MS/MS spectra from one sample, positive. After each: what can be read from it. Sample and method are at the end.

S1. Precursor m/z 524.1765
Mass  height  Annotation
83.0872  1
85.0292  2
108.8522  1
121.9529  1
131.9002  1
145.0491  2
163.0390  3
165.0183  2
259.0927  1
285.0753  42  C16H13O5+
290.2167  1
303.0868  14  C16H15O6+
327.0857  39  C18H15O6+
345.0967  100  C18H17O7+
Assignment: Ion C24H30NO12+, likely [M+NH4]+ of C24H26O12; structure open. Likely class: Organooxygen compounds. Retention 292 s.

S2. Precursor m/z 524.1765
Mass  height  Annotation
85.0288  2
163.0386  3
163.0751  1
257.0801  1
285.0753  38  C16H13O5+
303.0859  12  C16H15O6+
309.0768  2
327.0858  30  C18H15O6+
335.3577  2
345.0965  100  C18H17O7+
424.2367  1
Assignment: Ion C24H30NO12+, likely [M+NH4]+ of C24H26O12; structure open. Likely class: Organooxygen compounds. Retention 293 s.

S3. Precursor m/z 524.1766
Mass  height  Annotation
82.9306  3
117.0555  2
163.0395  3
248.0577  2
264.8408  2
285.0752  32  C16H13O5+
303.0864  13  C16H15O6+
327.0856  30  C18H15O6+
335.3232  3
335.3610  7
345.0965  100  C18H17O7+
Assignment: Ion C24H30NO12+, likely [M+NH4]+ of C24H26O12; structure open. Likely class: Organooxygen compounds. Retention 294 s.

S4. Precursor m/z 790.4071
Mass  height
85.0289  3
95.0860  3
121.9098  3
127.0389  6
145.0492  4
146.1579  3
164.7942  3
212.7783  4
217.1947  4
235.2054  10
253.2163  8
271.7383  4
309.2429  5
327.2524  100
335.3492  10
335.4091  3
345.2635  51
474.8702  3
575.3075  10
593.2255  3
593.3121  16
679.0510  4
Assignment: Not annotated. Retention 303 s.

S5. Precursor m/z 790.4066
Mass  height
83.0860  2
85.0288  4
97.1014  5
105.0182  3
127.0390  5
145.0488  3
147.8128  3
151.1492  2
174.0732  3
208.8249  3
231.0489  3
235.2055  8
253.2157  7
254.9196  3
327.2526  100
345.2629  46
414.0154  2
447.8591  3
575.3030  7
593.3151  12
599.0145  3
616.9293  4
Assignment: Not annotated. Retention 304 s.

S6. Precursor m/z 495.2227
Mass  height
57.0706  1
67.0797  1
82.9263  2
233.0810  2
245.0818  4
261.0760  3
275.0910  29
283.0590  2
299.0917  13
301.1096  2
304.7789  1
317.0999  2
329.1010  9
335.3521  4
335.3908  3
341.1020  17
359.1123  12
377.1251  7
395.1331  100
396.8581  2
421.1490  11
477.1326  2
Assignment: Unknown. Retention 305 s.

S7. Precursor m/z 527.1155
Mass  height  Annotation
66.9409  1
224.0394  1
227.0526  2  C8H12NaO6+
236.9866  1
279.0629  6  C15H12NaO4+
304.9255  1
335.3447  2
335.3801  1
437.1177  3
441.1156  14  C21H22NaO9+
483.1260  36  C23H24NaO10+
509.1133  2
527.1160  100  C24H24NaO12+ (precursor)
Assignment: Ion C24H24NaO12+, likely [M+Na]+ of C24H24O12; structure open. Retention 314 s.
Structure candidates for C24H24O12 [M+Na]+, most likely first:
O=C(O)CC(=O)OCC1OC(Oc2ccc(C3CC(=O)c4ccc(O)cc4O3)cc2)C(O)C(O)C1O, p=0.19
O=C(O)CC(=O)OCC1OC(Oc2ccc3c(c2)OCC(c2ccc(O)cc2)C3=O)C(O)C(O)C1O, p=0.16
O=C(O)CC(=O)OCC1OC(Oc2cc(O)c3c(c2)OC(c2ccccc2)CC3=O)C(O)C(O)C1O (in silico), p=0.04
O=C(O)CC(=O)OCC1OC(Oc2ccc3c(c2)OC(c2ccc(O)cc2)CC3=O)C(O)C(O)C1O (in silico), p=0.03
none of these, p=0.58

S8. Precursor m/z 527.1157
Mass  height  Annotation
88.0121  3
163.9886  2
196.9932  3  C4H5O9+
202.7979  3
227.0533  3  C8H12NaO6+
279.0623  5  C15H12NaO4+
437.1208  4  C22H22NaO8+
441.1172  7  C21H22NaO9+
483.1264  36  C23H24NaO10+
497.9408  3
527.1164  100  C24H24NaO12+ (precursor)
Assignment: Ion C24H24NaO12+, likely [M+Na]+ of C24H24O12; structure open. Retention 314 s.
Structure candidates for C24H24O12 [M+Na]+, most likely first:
O=C(O)CC(=O)OCC1OC(Oc2ccc(C3CC(=O)c4ccc(O)cc4O3)cc2)C(O)C(O)C1O, p=0.19
O=C(O)CC(=O)OCC1OC(Oc2ccc3c(c2)OCC(c2ccc(O)cc2)C3=O)C(O)C(O)C1O, p=0.16
O=C(O)CC(=O)OCC1OC(Oc2cc(O)c3c(c2)OC(c2ccccc2)CC3=O)C(O)C(O)C1O (in silico), p=0.04
O=C(O)CC(=O)OCC1OC(Oc2ccc3c(c2)OC(c2ccc(O)cc2)CC3=O)C(O)C(O)C1O (in silico), p=0.03
none of these, p=0.58

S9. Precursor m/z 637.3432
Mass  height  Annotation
69.0341  13  C4H5O+
81.0341  9  C5H5O+
81.0705  19  C6H9+
85.0289  34  C4H5O2+
95.0860  24  C7H11+
97.0290  10  C5H5O2+
105.0187  14  C3H5O4+
109.0287  29  C6H5O2+
109.1015  20  C8H13+
123.1169  12  C9H15+
127.0391  58  C6H7O3+
145.0497  14  C6H9O4+
159.0289  11  C6H7O5+
231.0495  12  C9H11O7+
243.2106  9  C18H27+
261.2211  36  C18H29O+
279.2317  100  C18H31O2+
297.2419  27  C18H33O3+
353.2693  18  C21H37O4+
371.2794  20  C21H39O5+
389.2892  18  C21H41O6+
637.3475  11  C30H53O14+ (precursor)
Assignment: Ion C30H53O14+, likely [M+H]+ of C30H52O14; structure open. Retention 315 s.

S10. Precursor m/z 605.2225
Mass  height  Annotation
177.0546  34  C10H9O3+
179.0339  4
207.1015  2
219.0645  1
233.0801  2
251.0911  3
329.1018  2
365.1374  1
371.1120  11  C20H19O7+
383.1477  2
401.1580  2
425.1610  3
443.1699  100  C24H27O8+
Assignment: Ion C30H37O13+, likely [M+H]+ of C30H36O13; structure open. Retention 316 s.

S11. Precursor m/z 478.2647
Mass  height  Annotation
85.0289  51  C4H5O2+
95.0857  5  C7H11+
97.0287  13  C5H5O2+
105.0186  95  C3H5O4+
109.0285  14  C6H5O2+
121.1012  9  C9H13+
127.0390  55  C6H7O3+
145.0496  37  C6H9O4+
152.9553  5
159.0289  6  C6H7O5+
176.0359  5
177.1636  100  C13H21+
195.1744  66  C13H23O+
231.0500  40  C9H11O7+
249.0612  24  C9H13O8+
Assignment: Ion C22H40NO10+, likely [M+NH4]+ of C22H36O10; structure open. Retention 318 s.

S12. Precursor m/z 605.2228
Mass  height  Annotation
82.9090  4
104.8945  4
177.0543  33  C10H9O3+
207.1010  6  C12H15O3+
335.3062  12
335.3482  15
371.1114  12  C20H19O7+
443.1700  100  C24H27O8+
553.1850  5
Assignment: The ion is C30H37O13+. Retention 318 s.

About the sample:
Organism or sample type: Aloe vera
Acquired on: Orbitrap Fusion
Setting: botanical garden, adult live plants
Material: flower
Dataset: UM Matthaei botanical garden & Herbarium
